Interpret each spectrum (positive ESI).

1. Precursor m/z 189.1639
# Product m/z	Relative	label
55.0547	0.013	C4H7+
67.0545	0.017	C5H7+
79.0544	0.014	C6H7+
81.0701	0.207	C6H9+
91.0541	0.056	C7H7+ loss of C7H14
93.0699	0.107	C7H9+ loss of C7H12
95.0856	0.294	C7H11+ loss of C7H10
105.0701	0.097	C8H9+ loss of C6H12
107.0856	0.207	C8H11+ loss of C6H10
109.1013	0.083	C8H13+ loss of C6H8
119.0856	0.126	C9H11+ loss of C5H10
121.1014	0.055	C9H13+ loss of C5H8
131.0855	0.013	C10H11+ loss of C4H10
133.1012	0.315	C10H13+ loss of C4H8
143.0861	0.013
145.1011	0.036	C11H13+ loss of C3H8
147.1169	0.140	C11H15+ loss of C3H6
149.0237	0.015
161.1326	0.116	C12H17+ loss of C2H4
171.1169	0.030
189.1638	1.000	precursor
Call: Ion formula C14H21+; adduct and structure open. tR 5.7 min.

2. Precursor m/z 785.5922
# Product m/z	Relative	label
107.0855	0.030
135.1169	0.054	C10H15+
147.1167	0.032
149.1325	0.031
189.1644	0.047	C14H21+
215.1797	0.081	C16H23+
221.1543	0.033
321.2586	0.069	C24H33+
339.2685	0.111	C24H35O+
357.2788	1.000	C24H37O2+
358.2818	0.100
Call: Ion formula C48H81O8+; adduct and structure open. tR 5.8 min.
Ranked candidates for C24H40O4 [2M+H]+: Deoxycholic acid, CC(CCC(=O)O)C1CCC2C3CCC4CC(O)CCC4(C)C3CC(O)C12C 0.30 | ChenoDeoxyCholic acid, CC(CCC(=O)O)C1CCC2C3C(O)CC4CC(O)CCC4(C)C3CCC12C 0.13 | Hyodeoxycholic acid, CC(CCC(=O)O)C1CCC2C3CC(O)C4CC(O)CCC4(C)C3CCC12C 0.05 | CC(CCC(=O)O)C1CCC2C3CCC4CC(O)CCC4(C)C3C(O)CC12C 0.04 | 1beta,3alpha-Dihydroxy-5beta-cholan-24-oic Acid, CC(CCC(=O)O)C1CCC2C3CCC4CC(O)CC(O)C4(C)C3CCC12C 0.03 | none of these 0.45

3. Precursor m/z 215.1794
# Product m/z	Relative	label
67.0547	0.014	C5H7+
79.0545	0.023	C6H7+
81.0699	0.051	C6H9+
93.0700	0.044	C7H9+
95.0856	0.103	C7H11+
105.0699	0.098	C8H9+
107.0854	0.086	C8H11+
109.1013	0.046	C8H13+
117.0702	0.021	C9H9+ loss of C7H14
119.0855	0.118	C9H11+ loss of C7H12
121.1012	0.090	C9H13+ loss of C7H10
131.0854	0.054	C10H11+ loss of C6H12
133.1012	0.131	C10H13+ loss of C6H10
135.1168	0.022	C10H15+ loss of C6H8
145.1012	0.110	C11H13+ loss of C5H10
147.1168	0.042	C11H15+ loss of C5H8
151.9381	0.022
157.0260	0.013
159.1169	0.153	C12H15+ loss of C4H8
173.1323	0.067	C13H17+ loss of C3H6
187.1479	0.025	C14H19+ loss of C2H4
215.1796	1.000	precursor
Call: Ion formula C16H23+; adduct and structure open. tR 5.7 min.

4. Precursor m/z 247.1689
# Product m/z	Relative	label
55.0548	0.145	C4H7+
81.0699	0.212	C6H9+
93.0699	0.117	C7H9+
95.0854	0.199	C7H11+
99.0440	0.069	C5H7O2+
101.0596	0.107	C5H9O2+
105.0699	0.448	C8H9+
107.0854	0.126	C8H11+
119.0856	0.383	C9H11+
121.1013	0.097	C9H13+
131.0854	0.078	C10H11+
133.1011	0.224	C10H13+
145.1008	0.137	C11H13+
147.1167	0.356	C11H15+
159.1169	0.117	C12H15+ loss of C4H8O2
169.1014	0.148	C13H13+ loss of C3H10O2
183.1167	0.068	C14H15+ loss of C2H8O2
185.1331	0.103	C14H17+ loss of C2H6O2
187.1481	0.442	C14H19+ loss of C2H4O2
211.1481	0.228	C16H19+ loss of 2 H2O
229.1584	0.183	C16H21O+ loss of H2O
247.1691	1.000	precursor
Call: Ion formula C16H23O2+; adduct and structure open. tR 5.1 min.

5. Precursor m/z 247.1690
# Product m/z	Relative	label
55.0547	0.116	C4H7+
81.0701	0.135	C6H9+
93.0699	0.116	C7H9+
95.0854	0.138	C7H11+
101.0593	0.070	C5H9O2+
105.0700	0.237	C8H9+
107.0855	0.087	C8H11+
119.0857	0.300	C9H11+
131.0851	0.042	C10H11+
133.1010	0.300	C10H13+
145.1011	0.154	C11H13+
147.1170	0.146	C11H15+
159.1175	0.148	C12H15+ loss of C4H8O2
169.1016	0.091	C13H13+ loss of C3H10O2
173.0960	0.091	C12H13O+ loss of C4H10O
185.1324	0.129	C14H17+ loss of C2H6O2
187.1123	0.131	C13H15O+ loss of C3H8O
187.1482	0.548	C14H19+ loss of C2H4O2
201.1636	0.107	C15H21+ loss of CH2O2
211.1484	0.310	C16H19+ loss of 2 H2O
229.1587	0.267	C16H21O+ loss of H2O
247.1693	1.000	precursor
Call: Ion formula C16H23O2+; adduct and structure open. tR 5.7 min.

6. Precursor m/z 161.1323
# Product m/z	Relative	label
55.0547	0.034	C4H7+
67.0546	0.088	C5H7+ loss of C7H10
69.0702	0.052	C5H9+ loss of C7H8
79.0544	0.080	C6H7+ loss of C6H10
81.0700	0.198	C6H9+ loss of C6H8
91.0542	0.215	C7H7+ loss of C5H10
93.0699	0.145	C7H9+ loss of C5H8
95.0855	0.082	C7H11+ loss of C5H6
105.0698	0.585	C8H9+ loss of C4H8
106.0732	0.030
107.0854	0.051	C8H11+ loss of C4H6
119.0855	0.537	C9H11+ loss of C3H6
120.0875	0.023
133.1011	0.344	C10H13+ loss of C2H4
134.1043	0.022
161.1324	1.000	precursor
Call: Ion formula C12H17+; adduct and structure open. tR 5.1 min.

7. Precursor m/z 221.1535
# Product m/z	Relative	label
79.0544	0.062	C6H7+
81.0700	0.176	C6H9+
85.0648	0.082	C5H9O+
93.0699	0.167	C7H9+
95.0855	0.090	C7H11+
105.0699	0.155	C8H9+
107.0855	0.389	C8H11+
119.0855	0.189	C9H11+
121.1011	0.072	C9H13+
127.0752	0.059	C7H11O2+ loss of C7H10
133.1011	0.109	C10H13+ loss of C4H8O2
143.0855	0.077	C11H11+ loss of C3H10O2
156.9694	0.074
159.1169	0.154	C12H15+ loss of C2H6O2
161.0965	0.057	C11H13O+ loss of C3H8O
161.1325	1.000	C12H17+ loss of C2H4O2
162.1357	0.069
165.0909	0.100	C10H13O2+ loss of C4H8
175.1480	0.110	C13H19+ loss of CH2O2
185.1324	0.197	C14H17+ loss of 2 H2O
203.1430	0.277	C14H19O+ loss of H2O
221.1537	0.479	precursor
Call: Ion formula C14H21O2+; adduct and structure open. tR 5.1 min.

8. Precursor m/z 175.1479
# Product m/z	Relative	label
55.0546	0.019	C4H7+
67.0545	0.024	C5H7+
69.0701	0.019	C5H9+
79.0543	0.055	C6H7+ loss of C7H12
81.0700	0.204	C6H9+ loss of C7H10
83.0855	0.028	C6H11+ loss of C7H8
91.0541	0.108	C7H7+ loss of C6H12
92.9002	0.021
93.0698	0.239	C7H9+ loss of C6H10
95.0855	0.164	C7H11+ loss of C6H8
105.0698	0.202	C8H9+ loss of C5H10
107.0855	0.138	C8H11+ loss of C5H8
109.1011	0.026	C8H13+ loss of C5H6
119.0855	0.374	C9H11+ loss of C4H8
133.1011	0.287	C10H13+ loss of C3H6
133.9270	0.025
147.1168	0.192	C11H15+ loss of C2H4
151.9374	0.046
157.1012	0.025
175.1481	1.000	precursor
Call: Ion formula C13H19+; adduct and structure open. tR 5.1 min.

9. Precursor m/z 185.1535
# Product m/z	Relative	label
55.0547	0.046	C4H7+
69.0702	1.000	C5H9+
70.0735	0.032
84.9597	0.089
87.0804	0.054	C5H11O+ loss of C6H10O
97.1012	0.059	C7H13+ loss of C4H8O2
111.1168	0.572	C8H15+ loss of C3H6O2
120.9649	0.055
139.1119	0.079	C9H15O+ loss of C2H6O
157.1222	0.112	C9H17O2+ loss of C2H4
185.1535	0.099	precursor
Call: Ion formula C11H21O2+; adduct and structure open. tR 5.4 min.

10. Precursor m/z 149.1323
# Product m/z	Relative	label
55.0547	0.018
66.9836	0.018
67.0545	0.085	C5H7+ loss of C6H10
69.0701	0.086	C5H9+ loss of C6H8
79.0544	0.116	C6H7+ loss of C5H10
81.0701	0.295	C6H9+ loss of C5H8
85.0238	0.017
91.0544	0.048	C7H7+ loss of C4H10
93.0699	0.574	C7H9+ loss of C4H8
95.0854	0.019
105.0700	0.023
106.0733	0.026
107.0855	0.467	C8H11+ loss of C3H6
108.0809	0.019
108.0888	0.020
121.0280	0.081
121.1011	0.234	C9H13+ loss of C2H4
149.1325	1.000	precursor
Call: Ion formula C11H17+; adduct and structure open. tR 5.1 min.

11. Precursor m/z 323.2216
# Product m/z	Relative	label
51.0299	0.033
69.0212	0.035
95.0858	0.071	C7H11+
97.0705	0.044
107.9908	0.042
111.1426	0.040
123.0440	1.000	C7H7O2+
124.0487	0.043
151.0764	0.041
258.1773	0.050
305.2108	0.533	C19H29O3+ loss of H2O
306.2149	0.054
Call: C19H31O4+; most likely C19H30O4 as [M+H]+. No structure assigned. tR 5.7 min.
Ranked candidates for C19H30O4 [M+H]+: O=C(O)CCCCCCCCCCCCc1cc(O)cc(O)c1 (in silico) 0.17 | none of these 0.83

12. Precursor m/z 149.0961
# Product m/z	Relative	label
79.0544	0.026	C6H7+ loss of C4H6O
91.0542	0.029	C7H7+ loss of C3H6O
93.0699	0.122	C7H9+ loss of C3H4O
103.0546	0.005
105.0332	0.029	C7H5O+ loss of C3H8
105.0699	0.066	C8H9+ loss of C2H4O
107.0857	0.006
119.0852	0.006
121.0284	0.016
121.1011	0.173	C9H13+ loss of CO
123.0806	0.008	C8H11O+ loss of C2H2
149.0961	1.000	precursor
Call: Ion formula C10H13O+; adduct and structure open. tR 5.8 min.

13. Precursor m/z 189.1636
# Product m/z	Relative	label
67.0545	0.013	C5H7+
69.0701	0.009
74.9320	0.009
79.0542	0.019	C6H7+
81.0701	0.177	C6H9+
91.0542	0.041	C7H7+ loss of C7H14
93.0698	0.118	C7H9+ loss of C7H12
95.0856	0.257	C7H11+ loss of C7H10
96.0889	0.014
105.0699	0.090	C8H9+ loss of C6H12
107.0856	0.226	C8H11+ loss of C6H10
109.1010	0.074	C8H13+ loss of C6H8
119.0855	0.105	C9H11+ loss of C5H10
121.1012	0.050	C9H13+ loss of C5H8
133.1010	0.279	C10H13+ loss of C4H8
143.0840	0.010
145.1002	0.014	C11H13+ loss of C3H8
147.1168	0.142	C11H15+ loss of C3H6
149.0233	0.051
161.1324	0.074	C12H17+ loss of C2H4
171.1174	0.020
189.1637	1.000	precursor
Call: Ion formula C14H21+; adduct and structure open. tR 5.1 min.

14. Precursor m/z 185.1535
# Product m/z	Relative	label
55.0547	0.052	C4H7+
69.0702	1.000	C5H9+
73.0649	0.038
84.9597	0.042
87.0805	0.052	C5H11O+ loss of C6H10O
97.1012	0.064	C7H13+ loss of C4H8O2
111.1167	0.666	C8H15+ loss of C3H6O2
139.1116	0.084	C9H15O+ loss of C2H6O
157.1223	0.120	C9H17O2+ loss of C2H4
185.1535	0.122	precursor
Call: Ion formula C11H21O2+; adduct and structure open. tR 5.0 min.

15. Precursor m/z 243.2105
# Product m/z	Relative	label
81.0701	0.135	C6H9+
93.0699	0.073	C7H9+
95.0855	0.140	C7H11+
105.0699	0.061	C8H9+
107.0856	0.066	C8H11+
109.1011	0.093	C8H13+
119.0857	0.060	C9H11+
121.1011	0.089	C9H13+
131.0856	0.046	C10H11+
133.1014	0.099	C10H13+
135.1170	0.140	C10H15+
145.1010	0.050	C11H13+ loss of C7H14
147.1171	0.161	C11H15+ loss of C7H12
149.1327	0.124	C11H17+ loss of C7H10
159.1173	0.023	C12H15+ loss of C6H12
161.1325	0.124	C12H17+ loss of C6H10
163.1481	0.022	C12H19+ loss of C6H8
173.1325	0.083	C13H17+ loss of C5H10
187.1478	0.161	C14H19+ loss of C4H8
201.1637	0.062	C15H21+ loss of C3H6
225.1640	0.049
243.2107	1.000	precursor
Call: Ion formula C18H27+; adduct and structure open. tR 5.7 min.

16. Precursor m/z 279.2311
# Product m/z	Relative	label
67.0546	0.618	C5H7+
69.0701	0.179	C5H9+
79.0544	0.115	C6H7+
81.0699	1.000	C6H9+
83.0856	0.146	C6H11+
93.0699	0.201	C7H9+
95.0854	0.841	C7H11+
97.0646	0.056	C6H9O+
107.0854	0.178	C8H11+
109.1011	0.433	C8H13+
119.0855	0.111	C9H11+
121.1011	0.219	C9H13+
123.1165	0.234	C9H15+
133.1010	0.133	C10H13+
135.1167	0.218	C10H15+
137.1321	0.117	C10H17+
145.1012	0.055	C11H13+
149.1327	0.097	C11H17+
161.1322	0.093	C12H17+
243.2099	0.100	C18H27+ loss of 2 H2O
261.2207	0.224	C18H29O+ loss of H2O
279.2321	0.749	precursor
Call: Ion formula C18H31O2+; adduct and structure open. Class: Fatty Acyls. tR 5.3 min.

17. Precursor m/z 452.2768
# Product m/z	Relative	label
62.0605	0.322	C2H8NO+
69.0702	0.037
81.0699	0.047	C6H9+
83.0858	0.106	C6H11+
107.0856	0.034
121.1012	0.050	C9H13+
135.1164	0.031
155.0112	0.087	C3H8O5P+
280.2631	0.107	C18H34NO+
302.1221	0.034
311.2578	1.000	C19H35O3+
312.2605	0.125
Call: Fragments are those of a lysophosphatidylethanolamine. Mass fits LPE 16:1, C21H42NO7P, as [M+H]+. tR 5.8 min.

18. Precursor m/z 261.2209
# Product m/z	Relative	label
67.0546	0.097	C5H7+
69.0703	0.049	C5H9+
79.0545	0.111	C6H7+
81.0701	0.170	C6H9+
84.9598	0.050
91.0544	0.063	C7H7+
93.0700	0.237	C7H9+
95.0856	0.302	C7H11+
107.0856	0.162	C8H11+
119.0854	0.149	C9H11+
121.1013	0.293	C9H13+
123.1165	0.051	C9H15+
133.1010	0.156	C10H13+
135.1167	0.218	C10H15+
145.1012	0.132	C11H13+
147.1170	0.195	C11H15+
149.1326	0.056	C11H17+
159.1169	0.060	C12H15+
161.1326	0.165	C12H17+
175.1485	0.050	C13H19+ loss of C5H10O
243.2108	0.161	C18H27+ loss of H2O
261.2211	1.000	precursor
Call: Ion formula C18H29O+; adduct and structure open. Class: Fatty Acyls. tR 5.3 min.

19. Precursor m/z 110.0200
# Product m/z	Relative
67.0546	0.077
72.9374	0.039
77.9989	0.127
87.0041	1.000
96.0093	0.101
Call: No confident match or formula. tR 5.4 min.

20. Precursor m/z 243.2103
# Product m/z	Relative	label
81.0700	0.105	C6H9+
91.0540	0.027	C7H7+
93.0699	0.056	C7H9+
95.0854	0.142	C7H11+
105.0698	0.063	C8H9+
107.0853	0.085	C8H11+
109.1011	0.056	C8H13+
119.0857	0.040	C9H11+
121.1011	0.075	C9H13+
133.1013	0.071	C10H13+
135.1169	0.114	C10H15+
145.1011	0.047	C11H13+ loss of C7H14
147.1168	0.160	C11H15+ loss of C7H12
149.1325	0.095	C11H17+ loss of C7H10
159.1167	0.029	C12H15+ loss of C6H12
161.1324	0.091	C12H17+ loss of C6H10
163.1483	0.027	C12H19+ loss of C6H8
173.1324	0.044	C13H17+ loss of C5H10
187.1481	0.125	C14H19+ loss of C4H8
201.1643	0.055	C15H21+ loss of C3H6
215.1797	0.025	C16H23+ loss of C2H4
243.2106	1.000	precursor
Call: Ion formula C18H27+; adduct and structure open. tR 5.1 min.

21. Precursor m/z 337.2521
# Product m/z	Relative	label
85.0646	0.038	C5H9O+
95.0854	0.074	C7H11+
107.0861	0.058	C8H11+
130.9571	0.043
131.0853	0.074	C10H11+
137.0956	0.041	C9H13O+
145.1009	0.077	C11H13+
157.1010	0.048	C12H13+
159.1168	0.297	C12H15+
161.1325	0.064	C12H17+
163.9385	0.043
175.1483	0.048	C13H19+
185.1327	0.071	C14H17+
190.2018	0.049
199.8317	0.040
209.1316	0.053	C16H17+
211.1478	0.059	C16H19+
215.1600	0.045
223.1470	0.055
225.1646	0.069	C17H21+
319.2406	0.310	C24H31+ loss of H2O
337.2533	1.000	precursor
Call: Best ion formula, uncertain: C24H33O+. tR 5.3 min.

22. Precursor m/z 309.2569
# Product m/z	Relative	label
81.0700	0.054	C6H9+
93.0698	0.038	C7H9+
95.0856	0.024	C7H11+
105.0696	0.020	C8H9+
107.0852	0.063	C8H11+
109.1012	0.027	C8H13+
119.0855	0.024	C9H11+
121.1013	0.043	C9H13+
135.1171	0.019
145.1012	0.471	C11H13+
146.1043	0.026
147.1164	0.073	C11H15+
149.1325	0.182	C11H17+
159.1169	0.025	C12H15+
161.1324	0.070	C12H17+
173.1324	0.017
199.1475	0.093	C15H19+
201.1640	0.132	C15H21+
213.1637	0.071	C16H21+ loss of C7H12
215.1793	0.123	C16H23+ loss of C7H10
227.1796	0.081	C17H23+ loss of C6H10
309.2571	1.000	precursor
Call: Ion formula C23H33+; adduct and structure open. May be an in-source fragment. tR 5.4 min.

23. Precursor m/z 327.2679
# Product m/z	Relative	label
95.0853	0.074	C7H11+
107.0855	0.088	C8H11+
121.1005	0.079	C9H13+
124.8863	0.073
138.0568	0.059
145.1004	0.071	C11H13+
147.1166	0.270	C11H15+
161.1324	0.615	C12H17+
199.1476	0.070	C15H19+
201.1641	0.093	C15H21+
206.0132	0.074
215.1795	0.138	C16H23+
255.7505	0.069
291.1034	0.072
309.2569	0.408	C23H33+ loss of H2O
327.2672	1.000	precursor
Call: Ion formula C23H35O+; adduct and structure open. Class: Steroids and steroid derivatives. tR 5.2 min.

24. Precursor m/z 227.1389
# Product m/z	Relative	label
69.0339	0.033
69.0703	0.034
86.0601	0.059	C4H8NO+
97.0284	0.147	C5H5O2+
114.0551	0.125	C5H8NO2+
129.0660	0.128	C5H9N2O2+ loss of C6H10O
157.0608	1.000	C6H9N2O3+ loss of C5H10
227.1403	0.046	precursor
Call: Ion formula C11H19N2O3+; adduct and structure open. Class: Azolidines. tR 5.4 min.

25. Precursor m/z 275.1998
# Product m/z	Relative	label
81.0700	0.136	C6H9+
93.0699	0.135	C7H9+
95.0856	0.229	C7H11+
99.0441	0.076	C5H7O2+
101.0598	0.102	C5H9O2+
105.0699	0.125	C8H9+
107.0854	0.176	C8H11+
109.1012	0.112	C8H13+
119.0854	0.170	C9H11+
121.1011	0.159	C9H13+
133.1012	0.266	C10H13+
135.1168	0.273	C10H15+
145.1013	0.086	C11H13+
147.1168	0.222	C11H15+
161.1325	0.205	C12H17+
175.1483	0.135	C13H19+
179.1064	0.113	C11H15O2+ loss of C7H12
193.1224	0.083	C12H17O2+ loss of C6H10
215.1793	0.116	C16H23+ loss of C2H4O2
239.1791	0.132	C18H23+ loss of 2 H2O
257.1900	0.139	C18H25O+ loss of H2O
275.2002	1.000	precursor
Call: Precursor ion composition C18H27O2+; no structure assigned. tR 5.1 min.

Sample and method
Source: Rattus norvegicus
Instrument: Q Exactive
Study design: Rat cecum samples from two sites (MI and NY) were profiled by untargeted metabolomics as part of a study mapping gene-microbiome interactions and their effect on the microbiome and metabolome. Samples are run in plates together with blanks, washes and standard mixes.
Run details: extract: 50% MeOH; setting: site NY; material: cecum; method: C18 reverse phase, positive mode, Q Exactive
Data set: CMI - SEED - Cecum Metabolomics
